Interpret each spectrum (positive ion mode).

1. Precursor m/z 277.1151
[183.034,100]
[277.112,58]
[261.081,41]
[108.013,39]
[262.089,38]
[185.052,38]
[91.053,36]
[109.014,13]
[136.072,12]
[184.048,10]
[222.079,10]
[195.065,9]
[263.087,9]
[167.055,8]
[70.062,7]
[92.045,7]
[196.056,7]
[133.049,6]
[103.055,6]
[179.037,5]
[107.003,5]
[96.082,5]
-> Peaks explained: 261.081 C18H14P+, 185.052 C12H10P+, 183.034 C12H8P+. Ion formula C19H18P+; adduct and structure open. Class: Benzene and substituted derivatives. tR 111 s.

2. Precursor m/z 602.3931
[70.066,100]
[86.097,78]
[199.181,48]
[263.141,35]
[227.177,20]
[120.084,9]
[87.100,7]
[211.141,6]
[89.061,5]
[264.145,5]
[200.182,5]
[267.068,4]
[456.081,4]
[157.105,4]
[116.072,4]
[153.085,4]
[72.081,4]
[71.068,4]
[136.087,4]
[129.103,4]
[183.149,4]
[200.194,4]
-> Peaks explained: 86.097 C5H12N+, 70.066 C4H8N+. Likely formula C32H51N5O6 ([M+H]+, ion C32H52N5O6+). tR 112 s.

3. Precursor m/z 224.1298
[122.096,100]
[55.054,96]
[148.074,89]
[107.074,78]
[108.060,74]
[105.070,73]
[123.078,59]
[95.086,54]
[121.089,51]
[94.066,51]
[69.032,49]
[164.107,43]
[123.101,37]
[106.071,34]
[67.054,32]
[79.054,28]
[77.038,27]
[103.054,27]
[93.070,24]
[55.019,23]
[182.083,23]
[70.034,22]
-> Main product ions: 122.096 C8H12N+, 55.054 C4H7+. Ion formula C12H18NO3+; adduct and structure open. tR 131 s.

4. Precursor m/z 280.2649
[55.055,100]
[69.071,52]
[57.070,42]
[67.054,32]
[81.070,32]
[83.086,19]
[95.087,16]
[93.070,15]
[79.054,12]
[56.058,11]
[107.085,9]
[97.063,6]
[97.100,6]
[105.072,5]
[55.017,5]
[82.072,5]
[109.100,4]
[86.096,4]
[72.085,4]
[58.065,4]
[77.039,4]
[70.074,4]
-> Assigned ions: 69.071 C5H9+, 55.055 C4H7+. Ion formula C18H34NO+; adduct and structure open. tR 249 s.

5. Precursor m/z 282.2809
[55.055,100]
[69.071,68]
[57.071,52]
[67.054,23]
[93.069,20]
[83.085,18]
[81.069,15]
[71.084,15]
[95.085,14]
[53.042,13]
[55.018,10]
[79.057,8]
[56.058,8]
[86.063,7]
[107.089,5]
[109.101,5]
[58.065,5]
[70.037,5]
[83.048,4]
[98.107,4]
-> Fragments: 69.071 C5H9+, 55.055 C4H7+. Ion formula C18H36NO+; adduct and structure open. Class: Fatty Acyls. tR 252 s.

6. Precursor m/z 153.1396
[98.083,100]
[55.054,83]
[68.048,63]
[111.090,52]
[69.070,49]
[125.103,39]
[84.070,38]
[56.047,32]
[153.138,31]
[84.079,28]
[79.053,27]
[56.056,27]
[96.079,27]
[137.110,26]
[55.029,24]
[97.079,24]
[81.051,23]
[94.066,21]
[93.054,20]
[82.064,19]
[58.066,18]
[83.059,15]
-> Assigned ions: 69.070 C5H9+, 68.048 C4H6N+, 55.054 C4H7+. Ion formula C9H17N2+; adduct and structure open. tR 322 s.

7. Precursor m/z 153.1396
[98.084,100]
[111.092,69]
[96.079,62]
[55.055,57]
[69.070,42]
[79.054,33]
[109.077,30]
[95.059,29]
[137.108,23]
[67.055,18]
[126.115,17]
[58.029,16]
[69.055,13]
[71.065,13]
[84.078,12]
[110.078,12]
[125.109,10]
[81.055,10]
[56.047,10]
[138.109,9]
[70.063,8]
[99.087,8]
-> Main product ions: 111.092 C6H11N2+, 109.077 C6H9N2+, 95.059 C5H7N2+, 79.054 C6H7+, 69.070 C5H9+, 55.055 C4H7+. Ion formula C9H17N2+; adduct and structure open. tR 362 s.

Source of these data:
Species named by the depositors: Marine sponges, algae and tunicates
Study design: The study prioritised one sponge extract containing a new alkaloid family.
Sample: material: marine sponge n-BuOH extract; extract: n-BuOH partition of EtOH extract; method: UPLC-QTOF MS/MS, Agilent 6545
Dataset: Marine Specimens Lab
